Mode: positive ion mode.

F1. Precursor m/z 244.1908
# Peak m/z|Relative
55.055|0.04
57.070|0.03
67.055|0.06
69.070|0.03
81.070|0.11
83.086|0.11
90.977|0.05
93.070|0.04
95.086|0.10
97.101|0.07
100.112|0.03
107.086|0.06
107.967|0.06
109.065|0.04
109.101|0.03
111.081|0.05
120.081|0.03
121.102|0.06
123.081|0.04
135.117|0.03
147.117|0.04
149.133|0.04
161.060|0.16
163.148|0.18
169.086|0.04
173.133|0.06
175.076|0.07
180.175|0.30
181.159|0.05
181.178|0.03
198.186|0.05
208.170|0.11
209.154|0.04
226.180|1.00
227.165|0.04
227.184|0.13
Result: Ion C13H26NO3+, likely [M+H]+ of C13H25NO3; structure open. Class: Fatty Acyls. It comes off at 4.0 min.
Fragment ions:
  67.055 = C5H7+
  81.070 = C6H9+
  83.086 = C6H11+
  93.070 = C7H9+
  95.086 = C7H11+
  97.101 = C7H13+
  107.086 = C8H11+
  111.081 = C7H11O+
  121.102 = C9H13+
  163.148 = C12H19+ (CH7NO3 lost)
  173.133 = C13H17+ (H9NO3 lost)
  180.175 = C12H22N+ (CH2O2 + H2O lost)
  181.159 = C12H21O+ (CH5NO2 lost)
  198.186 = C12H24NO+ (CH2O2 lost)
  208.170 = C13H22NO+ (2 H2O lost)
  226.180 = C13H24NO2+ (H2O lost)
Candidates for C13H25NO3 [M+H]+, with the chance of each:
  13-amino-13-oxotridecanoic acid, NC(=O)CCCCCCCCCCCC(=O)O (in silico) (0.21)
  not listed (0.79)

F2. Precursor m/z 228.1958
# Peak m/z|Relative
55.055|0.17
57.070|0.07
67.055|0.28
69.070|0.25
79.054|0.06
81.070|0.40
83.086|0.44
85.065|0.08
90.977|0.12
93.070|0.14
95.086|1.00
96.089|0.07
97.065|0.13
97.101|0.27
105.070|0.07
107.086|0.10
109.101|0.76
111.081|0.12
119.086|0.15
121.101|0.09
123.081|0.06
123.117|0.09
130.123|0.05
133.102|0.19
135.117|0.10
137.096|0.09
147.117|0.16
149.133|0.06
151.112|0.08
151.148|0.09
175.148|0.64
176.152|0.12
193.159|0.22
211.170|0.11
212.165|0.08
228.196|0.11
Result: The ion is C13H26NO2+. Class: Fatty Acyls. It comes off at 4.0 min.
Fragment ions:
  55.055 = C4H7+
  57.070 = C4H9+
  67.055 = C5H7+
  69.070 = C5H9+
  79.054 = C6H7+
  81.070 = C6H9+
  83.086 = C6H11+
  85.065 = C5H9O+
  93.070 = C7H9+
  95.086 = C7H11+
  97.065 = C6H9O+
  97.101 = C7H13+
  105.070 = C8H9+
  107.086 = C8H11+
  109.101 = C8H13+
  111.081 = C7H11O+
  119.086 = C9H11+
  121.101 = C9H13+
  123.081 = C8H11O+
  123.117 = C9H15+
  130.123 = C7H16NO+ (C6H10O lost)
  133.102 = C10H13+ (C3H13NO2 lost)
  135.117 = C10H15+ (C3H11NO2 lost)
  147.117 = C11H15+ (C2H11NO2 lost)
  149.133 = C11H17+ (C2H9NO2 lost)
  151.112 = C10H15O+ (C3H11NO lost)
  151.148 = C11H19+ (C2H7NO2 lost)
  175.148 = C13H19+ (2 H2O + NH3 lost)
  193.159 = C13H21O+ (H2O + NH3 lost)
  211.170 = C13H23O2+ (NH3 lost)
  212.165 = C12H22NO2+ (CH4 lost)
  228.196 = C13H26NO2+ (precursor)

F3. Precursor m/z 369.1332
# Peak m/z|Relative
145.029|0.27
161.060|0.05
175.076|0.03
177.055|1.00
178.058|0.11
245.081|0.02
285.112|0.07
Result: curcumin, C21H20O6, [M+H]+, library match (level 2). SMILES COc1cc(C=CC(=O)CC(=O)C=Cc2ccc(O)c(OC)c2)ccc1O The isomer COc1cc(C=CC(=O)C=C(O)C=Cc2ccc(O)c(OC)c2)ccc1O fits about as well. Compound class: Phenylpropanoids and polyketides / Diarylheptanoids. It comes off at 4.0 min.
Fragment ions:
  145.029 = C9H5O2+
  161.060 = C10H9O2+
  175.076 = C11H11O2+
  177.055 = C10H9O3+
  245.081 = C14H13O4+
  285.112 = C17H17O4+ (C4H4O2 lost)

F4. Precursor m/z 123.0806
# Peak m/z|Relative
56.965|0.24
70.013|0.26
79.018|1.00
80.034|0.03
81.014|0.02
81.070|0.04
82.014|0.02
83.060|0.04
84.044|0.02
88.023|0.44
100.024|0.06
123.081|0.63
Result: Ion C8H11O+, likely [M+H]+ of C8H10O; structure open. It comes off at 4.1 min.
Fragment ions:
  79.018 = C5H3O+ (C3H8 lost)
  123.081 = C8H11O+ (precursor)

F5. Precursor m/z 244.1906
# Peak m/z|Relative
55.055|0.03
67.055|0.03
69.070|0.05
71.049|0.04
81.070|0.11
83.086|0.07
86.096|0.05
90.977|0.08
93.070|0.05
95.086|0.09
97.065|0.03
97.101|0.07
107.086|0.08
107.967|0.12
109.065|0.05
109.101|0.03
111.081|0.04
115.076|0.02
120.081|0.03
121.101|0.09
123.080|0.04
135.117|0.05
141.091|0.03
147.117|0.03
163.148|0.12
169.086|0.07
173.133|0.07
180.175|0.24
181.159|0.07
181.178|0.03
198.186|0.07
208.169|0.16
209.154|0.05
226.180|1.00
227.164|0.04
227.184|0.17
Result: Ion C13H26NO3+, likely [M+H]+ of C13H25NO3; structure open. Class: Fatty Acyls. It comes off at 4.1 min.
Fragment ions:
  69.070 = C5H9+
  71.049 = C4H7O+
  81.070 = C6H9+
  83.086 = C6H11+
  86.096 = C5H12N+
  93.070 = C7H9+
  95.086 = C7H11+
  97.101 = C7H13+
  107.086 = C8H11+
  109.065 = C7H9O+
  111.081 = C7H11O+
  121.101 = C9H13+
  135.117 = C10H15+
  163.148 = C12H19+ (CH7NO3 lost)
  173.133 = C13H17+ (H9NO3 lost)
  180.175 = C12H22N+ (CH2O2 + H2O lost)
  181.159 = C12H21O+ (CH5NO2 lost)
  198.186 = C12H24NO+ (CH2O2 lost)
  208.169 = C13H22NO+ (2 H2O lost)
  209.154 = C13H21O2+ (H2O + NH3 lost)
  226.180 = C13H24NO2+ (H2O lost)
  227.164 = C13H23O3+ (NH3 lost)
Candidates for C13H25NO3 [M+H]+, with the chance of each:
  13-amino-13-oxotridecanoic acid, NC(=O)CCCCCCCCCCCC(=O)O (in silico) (0.21)
  not listed (0.79)

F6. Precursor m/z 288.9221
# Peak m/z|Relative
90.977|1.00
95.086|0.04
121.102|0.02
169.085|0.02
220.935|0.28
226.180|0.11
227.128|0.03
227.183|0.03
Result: Unassigned. It comes off at 4.2 min.

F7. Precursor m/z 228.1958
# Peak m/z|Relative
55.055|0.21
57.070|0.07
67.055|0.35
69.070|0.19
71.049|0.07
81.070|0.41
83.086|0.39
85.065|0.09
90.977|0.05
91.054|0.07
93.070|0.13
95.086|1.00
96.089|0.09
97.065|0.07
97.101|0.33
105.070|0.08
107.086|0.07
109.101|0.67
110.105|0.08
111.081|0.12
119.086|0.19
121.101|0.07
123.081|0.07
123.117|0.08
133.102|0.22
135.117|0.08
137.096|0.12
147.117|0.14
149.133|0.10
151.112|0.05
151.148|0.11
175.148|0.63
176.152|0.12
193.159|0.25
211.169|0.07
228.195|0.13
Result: The ion is C13H26NO2+. Class: Fatty Acyls. It comes off at 4.3 min.
Fragment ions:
  55.055 = C4H7+
  57.070 = C4H9+
  67.055 = C5H7+
  69.070 = C5H9+
  71.049 = C4H7O+
  81.070 = C6H9+
  83.086 = C6H11+
  85.065 = C5H9O+
  91.054 = C7H7+
  93.070 = C7H9+
  95.086 = C7H11+
  97.065 = C6H9O+
  97.101 = C7H13+
  105.070 = C8H9+
  107.086 = C8H11+
  109.101 = C8H13+
  111.081 = C7H11O+
  119.086 = C9H11+
  121.101 = C9H13+
  123.081 = C8H11O+
  123.117 = C9H15+
  133.102 = C10H13+ (C3H13NO2 lost)
  135.117 = C10H15+ (C3H11NO2 lost)
  147.117 = C11H15+ (C2H11NO2 lost)
  149.133 = C11H17+ (C2H9NO2 lost)
  151.112 = C10H15O+ (C3H11NO lost)
  151.148 = C11H19+ (C2H7NO2 lost)
  175.148 = C13H19+ (2 H2O + NH3 lost)
  193.159 = C13H21O+ (H2O + NH3 lost)
  211.169 = C13H23O2+ (NH3 lost)
  228.195 = C13H26NO2+ (precursor)

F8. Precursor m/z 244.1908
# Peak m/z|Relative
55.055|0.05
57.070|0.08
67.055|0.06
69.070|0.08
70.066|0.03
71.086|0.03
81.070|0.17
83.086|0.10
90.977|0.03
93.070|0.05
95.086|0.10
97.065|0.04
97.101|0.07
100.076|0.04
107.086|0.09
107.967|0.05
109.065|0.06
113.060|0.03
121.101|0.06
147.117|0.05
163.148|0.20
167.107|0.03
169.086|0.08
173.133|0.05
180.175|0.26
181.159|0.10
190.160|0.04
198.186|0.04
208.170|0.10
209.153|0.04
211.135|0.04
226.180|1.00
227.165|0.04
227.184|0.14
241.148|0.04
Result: Ion C13H26NO3+, likely [M+H]+ of C13H25NO3; structure open. Class: Fatty Acyls. It comes off at 4.3 min.
Fragment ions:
  55.055 = C4H7+
  57.070 = C4H9+
  67.055 = C5H7+
  69.070 = C5H9+
  81.070 = C6H9+
  83.086 = C6H11+
  93.070 = C7H9+
  95.086 = C7H11+
  97.101 = C7H13+
  107.086 = C8H11+
  109.065 = C7H9O+
  121.101 = C9H13+
  147.117 = C11H15+ (C2H11NO3 lost)
  163.148 = C12H19+ (CH7NO3 lost)
  173.133 = C13H17+ (H9NO3 lost)
  180.175 = C12H22N+ (CH2O2 + H2O lost)
  181.159 = C12H21O+ (CH5NO2 lost)
  208.170 = C13H22NO+ (2 H2O lost)
  226.180 = C13H24NO2+ (H2O lost)
  227.165 = C13H23O3+ (NH3 lost)
Candidates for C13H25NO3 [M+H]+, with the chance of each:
  13-amino-13-oxotridecanoic acid, NC(=O)CCCCCCCCCCCC(=O)O (in silico) (0.21)
  not listed (0.79)

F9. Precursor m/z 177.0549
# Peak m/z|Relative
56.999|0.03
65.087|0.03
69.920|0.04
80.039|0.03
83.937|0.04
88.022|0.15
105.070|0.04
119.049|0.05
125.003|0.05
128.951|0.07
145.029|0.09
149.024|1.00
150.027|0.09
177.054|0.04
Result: The ion is C10H9O3+. May be an in-source fragment. It comes off at 4.4 min.
Fragment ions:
  105.070 = C8H9+ (C2O3 lost)
  119.049 = C8H7O+ (C2H2O2 lost)
  145.029 = C9H5O2+ (CH4O lost)
  149.024 = C8H5O3+ (C2H4 lost)
  177.054 = C10H9O3+ (precursor)

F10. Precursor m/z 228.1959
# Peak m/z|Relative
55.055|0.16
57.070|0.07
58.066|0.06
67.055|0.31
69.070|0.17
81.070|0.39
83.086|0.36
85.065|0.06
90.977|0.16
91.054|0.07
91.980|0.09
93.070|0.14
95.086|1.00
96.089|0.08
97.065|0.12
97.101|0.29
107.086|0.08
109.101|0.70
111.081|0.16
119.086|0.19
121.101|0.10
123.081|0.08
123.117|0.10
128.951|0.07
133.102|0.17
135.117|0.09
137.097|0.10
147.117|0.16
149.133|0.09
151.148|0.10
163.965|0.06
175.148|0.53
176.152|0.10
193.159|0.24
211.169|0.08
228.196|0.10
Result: The ion is C13H26NO2+. Class: Fatty Acyls. It comes off at 4.5 min.
Fragment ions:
  55.055 = C4H7+
  57.070 = C4H9+
  58.066 = C3H8N+
  67.055 = C5H7+
  69.070 = C5H9+
  81.070 = C6H9+
  83.086 = C6H11+
  85.065 = C5H9O+
  91.054 = C7H7+
  93.070 = C7H9+
  95.086 = C7H11+
  97.065 = C6H9O+
  97.101 = C7H13+
  107.086 = C8H11+
  109.101 = C8H13+
  111.081 = C7H11O+
  119.086 = C9H11+
  121.101 = C9H13+
  123.081 = C8H11O+
  123.117 = C9H15+
  133.102 = C10H13+ (C3H13NO2 lost)
  135.117 = C10H15+ (C3H11NO2 lost)
  147.117 = C11H15+ (C2H11NO2 lost)
  149.133 = C11H17+ (C2H9NO2 lost)
  151.148 = C11H19+ (C2H7NO2 lost)
  175.148 = C13H19+ (2 H2O + NH3 lost)
  193.159 = C13H21O+ (H2O + NH3 lost)
  211.169 = C13H23O2+ (NH3 lost)
  228.196 = C13H26NO2+ (precursor)

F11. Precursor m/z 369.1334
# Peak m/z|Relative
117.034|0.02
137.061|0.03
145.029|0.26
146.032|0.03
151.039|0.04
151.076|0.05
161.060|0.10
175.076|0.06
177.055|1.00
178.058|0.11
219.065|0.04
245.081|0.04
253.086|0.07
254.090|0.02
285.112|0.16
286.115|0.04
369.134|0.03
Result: curcumin, C21H20O6, [M+H]+, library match (level 2). SMILES COc1cc(C=CC(=O)CC(=O)C=Cc2ccc(O)c(OC)c2)ccc1O The isomer COc1cc(C=CC(=O)C=C(O)C=Cc2ccc(O)c(OC)c2)ccc1O fits about as well. (Phenylpropanoids and polyketides > Diarylheptanoids). It comes off at 4.6 min.
Fragment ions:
  137.061 = C8H9O2+
  145.029 = C9H5O2+
  151.039 = C8H7O3+
  151.076 = C9H11O2+
  161.060 = C10H9O2+
  175.076 = C11H11O2+
  177.055 = C10H9O3+
  219.065 = C12H11O4+
  245.081 = C14H13O4+
  253.086 = C16H13O3+
  285.112 = C17H17O4+ (C4H4O2 lost)
  369.134 = C21H21O6+ (precursor)

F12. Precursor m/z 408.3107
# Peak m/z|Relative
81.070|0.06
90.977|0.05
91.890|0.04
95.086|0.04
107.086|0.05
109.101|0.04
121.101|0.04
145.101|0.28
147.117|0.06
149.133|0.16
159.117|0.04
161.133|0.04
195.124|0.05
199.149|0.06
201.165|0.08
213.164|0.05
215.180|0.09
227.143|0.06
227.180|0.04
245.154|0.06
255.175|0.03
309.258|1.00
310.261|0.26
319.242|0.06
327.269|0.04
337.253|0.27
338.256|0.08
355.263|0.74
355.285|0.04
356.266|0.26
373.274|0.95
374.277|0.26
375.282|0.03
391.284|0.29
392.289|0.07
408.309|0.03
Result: C24H38O4, [M+NH4]+: 12-Ketolithocholic acid or an isomer (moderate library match). CC(CCC(=O)O)C1CCC2C3CCC4CC(O)CCC4(C)C3CC(=O)C12C. (Lipids and lipid-like molecules > Steroids and steroid derivatives). It comes off at 4.7 min.
Fragment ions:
  107.086 = C8H11+
  109.101 = C8H13+
  309.258 = C23H33+ (CH9NO4 lost)
  337.253 = C24H33O+ (H9NO3 lost)
  355.263 = C24H35O2+ (2 H2O + NH3 lost)
  373.274 = C24H37O3+ (H2O + NH3 lost)
  391.284 = C24H39O4+ (NH3 lost)
  408.309 = C24H42NO4+ (precursor)

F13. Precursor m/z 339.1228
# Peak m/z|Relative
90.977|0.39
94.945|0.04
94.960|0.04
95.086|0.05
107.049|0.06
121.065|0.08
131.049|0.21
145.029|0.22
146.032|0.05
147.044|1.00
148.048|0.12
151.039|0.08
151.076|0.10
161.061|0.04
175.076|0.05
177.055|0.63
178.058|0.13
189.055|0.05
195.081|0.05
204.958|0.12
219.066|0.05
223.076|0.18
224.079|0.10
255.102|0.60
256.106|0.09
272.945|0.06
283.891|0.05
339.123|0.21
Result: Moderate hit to Demethoxycurcumin, COc1cc(C=CC(=O)CC(=O)C=Cc2ccc(O)cc2)ccc1O; C20H18O5 as [M+H]+. The formula is firmer than the structure. Compound class: Diarylheptanoids. It comes off at 4.9 min.
Fragment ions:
  121.065 = C8H9O+
  131.049 = C9H7O+
  145.029 = C9H5O2+
  147.044 = C9H7O2+
  151.039 = C8H7O3+
  151.076 = C9H11O2+
  161.061 = C10H9O2+
  175.076 = C11H11O2+
  177.055 = C10H9O3+
  189.055 = C11H9O3+
  195.081 = C14H11O+
  219.066 = C12H11O4+
  223.076 = C15H11O2+
  255.102 = C16H15O3+ (C4H4O2 lost)
  339.123 = C20H19O5+ (precursor)

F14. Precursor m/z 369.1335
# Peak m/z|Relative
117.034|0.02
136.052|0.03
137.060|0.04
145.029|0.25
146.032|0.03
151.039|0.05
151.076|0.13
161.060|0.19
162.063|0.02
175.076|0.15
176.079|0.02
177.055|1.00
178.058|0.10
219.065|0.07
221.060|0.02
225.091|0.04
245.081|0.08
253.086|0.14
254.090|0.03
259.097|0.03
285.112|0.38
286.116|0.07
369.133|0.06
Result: Level 2: curcumin | C21H20O6 | [M+H]+ | COc1cc(C=CC(=O)CC(=O)C=Cc2ccc(O)c(OC)c2)ccc1O Alternative with the same formula: COc1cc(C=CC(=O)C=C(O)C=Cc2ccc(O)c(OC)c2)ccc1O. (Phenylpropanoids and polyketides > Diarylheptanoids). It comes off at 4.9 min.
Fragment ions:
  137.060 = C8H9O2+
  145.029 = C9H5O2+
  151.039 = C8H7O3+
  151.076 = C9H11O2+
  161.060 = C10H9O2+
  175.076 = C11H11O2+
  177.055 = C10H9O3+
  219.065 = C12H11O4+
  245.081 = C14H13O4+
  253.086 = C16H13O3+
  259.097 = C15H15O4+
  285.112 = C17H17O4+ (C4H4O2 lost)
  369.133 = C21H21O6+ (precursor)

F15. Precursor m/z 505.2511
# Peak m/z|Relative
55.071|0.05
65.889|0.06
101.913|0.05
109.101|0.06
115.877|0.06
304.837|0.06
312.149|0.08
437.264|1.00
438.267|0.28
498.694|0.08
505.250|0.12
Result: Not annotated. It comes off at 5.0 min.

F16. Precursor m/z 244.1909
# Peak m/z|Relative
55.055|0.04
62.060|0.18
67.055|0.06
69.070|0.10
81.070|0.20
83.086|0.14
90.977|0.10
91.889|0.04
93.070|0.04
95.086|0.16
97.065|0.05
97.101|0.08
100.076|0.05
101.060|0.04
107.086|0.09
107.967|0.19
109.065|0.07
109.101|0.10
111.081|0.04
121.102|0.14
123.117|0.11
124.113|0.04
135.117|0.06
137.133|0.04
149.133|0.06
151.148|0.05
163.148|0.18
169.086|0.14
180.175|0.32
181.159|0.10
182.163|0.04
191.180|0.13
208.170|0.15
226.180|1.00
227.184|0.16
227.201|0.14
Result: Ion C13H26NO3+, likely [M+H]+ of C13H25NO3; structure open. Class: Fatty Acyls. It comes off at 5.0 min.
Fragment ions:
  55.055 = C4H7+
  62.060 = C2H8NO+
  67.055 = C5H7+
  69.070 = C5H9+
  81.070 = C6H9+
  83.086 = C6H11+
  93.070 = C7H9+
  95.086 = C7H11+
  97.065 = C6H9O+
  97.101 = C7H13+
  100.076 = C5H10NO+
  101.060 = C5H9O2+
  107.086 = C8H11+
  109.065 = C7H9O+
  109.101 = C8H13+
  111.081 = C7H11O+
  121.102 = C9H13+
  123.117 = C9H15+
  124.113 = C8H14N+
  135.117 = C10H15+
  137.133 = C10H17+
  149.133 = C11H17+ (C2H9NO3 lost)
  151.148 = C11H19+ (C2H7NO3 lost)
  163.148 = C12H19+ (CH7NO3 lost)
  180.175 = C12H22N+ (CH2O2 + H2O lost)
  181.159 = C12H21O+ (CH5NO2 lost)
  208.170 = C13H22NO+ (2 H2O lost)
  226.180 = C13H24NO2+ (H2O lost)
Candidates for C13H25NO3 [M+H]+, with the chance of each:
  13-amino-13-oxotridecanoic acid, NC(=O)CCCCCCCCCCCC(=O)O (in silico) (0.13)
  N-Undecanoylglycine, CCCCCCCCCCC(=O)NCC(=O)O (0.05)
  not listed (0.82)

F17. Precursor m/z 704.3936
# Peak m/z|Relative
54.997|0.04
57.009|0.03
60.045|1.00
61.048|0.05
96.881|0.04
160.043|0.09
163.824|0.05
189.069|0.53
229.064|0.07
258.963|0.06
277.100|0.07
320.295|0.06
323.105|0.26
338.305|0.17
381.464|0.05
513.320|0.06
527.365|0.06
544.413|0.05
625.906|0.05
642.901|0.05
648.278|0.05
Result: Unknown. It comes off at 5.1 min.

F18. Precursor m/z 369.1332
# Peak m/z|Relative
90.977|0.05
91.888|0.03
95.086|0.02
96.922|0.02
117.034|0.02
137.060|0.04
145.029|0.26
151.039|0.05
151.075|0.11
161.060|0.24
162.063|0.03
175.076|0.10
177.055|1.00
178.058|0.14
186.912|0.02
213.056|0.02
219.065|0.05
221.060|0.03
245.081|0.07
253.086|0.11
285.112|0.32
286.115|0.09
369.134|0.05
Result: Neutral formula C21H20O6 ([M+H]+); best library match curcumin, SMILES COc1cc(C=CC(=O)CC(=O)C=Cc2ccc(O)c(OC)c2)ccc1O. Could also be COc1cc(C=CC(=O)C=C(O)C=Cc2ccc(O)c(OC)c2)ccc1O. Compound class: Phenylpropanoids and polyketides / Diarylheptanoids. It comes off at 5.1 min.
Fragment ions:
  137.060 = C8H9O2+
  145.029 = C9H5O2+
  151.039 = C8H7O3+
  151.075 = C9H11O2+
  161.060 = C10H9O2+
  175.076 = C11H11O2+
  177.055 = C10H9O3+
  219.065 = C12H11O4+
  245.081 = C14H13O4+
  253.086 = C16H13O3+
  285.112 = C17H17O4+ (C4H4O2 lost)
  369.134 = C21H21O6+ (precursor)
